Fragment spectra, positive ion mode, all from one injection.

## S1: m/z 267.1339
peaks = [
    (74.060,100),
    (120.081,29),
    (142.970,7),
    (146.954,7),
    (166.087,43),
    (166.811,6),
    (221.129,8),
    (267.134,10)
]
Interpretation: [M+H]+ of C13H18N2O4: H-Thr-Phe-OH, CC(O)C(N)C(=O)NC(Cc1ccccc1)C(=O)O, or an isomer much like it. Class: Carboxylic acids and derivatives. Observed at 1.0 min.
Peak assignments: m/z 74.060 C3H8NO+; m/z 120.081 C8H10N+; m/z 166.087 C9H12NO2+; m/z 221.129 C12H17N2O2+ (CH2O2 lost); m/z 267.134 C13H19N2O4+ (precursor)
Possible structures for C13H18N2O4 [M+H]+ (probability): H-Thr-Phe-OH, CC(O)C(N)C(=O)NC(Cc1ccccc1)C(=O)O, p=0.91; other, p=0.09

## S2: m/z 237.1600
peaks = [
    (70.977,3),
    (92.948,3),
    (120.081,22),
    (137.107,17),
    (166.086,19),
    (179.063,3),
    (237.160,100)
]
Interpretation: Composition C13H21N2O2+; not identified further. Observed at 1.0 min.
Peak assignments: m/z 120.081 C8H10N+; m/z 137.107 C8H13N2+; m/z 166.086 C9H12NO2+ (C4H9N lost); m/z 237.160 C13H21N2O2+ (precursor)

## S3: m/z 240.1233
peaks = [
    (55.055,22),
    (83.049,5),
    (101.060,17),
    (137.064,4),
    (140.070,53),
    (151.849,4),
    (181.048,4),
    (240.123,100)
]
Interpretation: Composition C12H18NO4+; not identified further. Observed at 1.1 min.
Peak assignments: m/z 55.055 C4H7+; m/z 83.049 C5H7O+; m/z 101.060 C5H9O2+; m/z 140.070 C7H10NO2+; m/z 240.123 C12H18NO4+ (precursor)
Possible structures for C12H17NO4 [M+H]+ (probability): CCc1c(O)c(=O)ccn1CCCCC(=O)O (in silico), p=0.17; other, p=0.83

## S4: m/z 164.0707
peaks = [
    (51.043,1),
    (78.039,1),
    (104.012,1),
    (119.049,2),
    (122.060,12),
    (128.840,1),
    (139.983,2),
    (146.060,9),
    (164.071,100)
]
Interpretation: Ion C9H10NO2+, likely [M+H]+ of C9H9NO2; structure open. Observed at 1.3 min.
Peak assignments: m/z 119.049 C8H7O+ (CH3NO lost); m/z 122.060 C7H8NO+ (C2H2O lost); m/z 146.060 C9H8NO+ (H2O lost); m/z 164.071 C9H10NO2+ (precursor)

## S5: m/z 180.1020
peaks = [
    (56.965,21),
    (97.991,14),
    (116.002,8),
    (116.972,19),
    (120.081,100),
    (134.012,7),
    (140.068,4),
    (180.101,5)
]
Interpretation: Composition C10H14NO2+; not identified further. Observed at 1.3 min.
Peak assignments: m/z 120.081 C8H10N+ (C2H4O2 lost); m/z 180.101 C10H14NO2+ (precursor)

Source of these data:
Organism: Rattus
Acquired on: Q Exactive
Preparation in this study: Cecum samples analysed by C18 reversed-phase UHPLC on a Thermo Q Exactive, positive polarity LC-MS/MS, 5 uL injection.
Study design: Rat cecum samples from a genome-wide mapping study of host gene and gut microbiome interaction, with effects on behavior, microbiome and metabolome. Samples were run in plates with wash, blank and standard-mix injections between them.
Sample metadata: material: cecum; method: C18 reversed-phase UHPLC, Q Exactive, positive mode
Project: SEED - Rat Cecum
Tags: SEED, CMI, rat, cecum
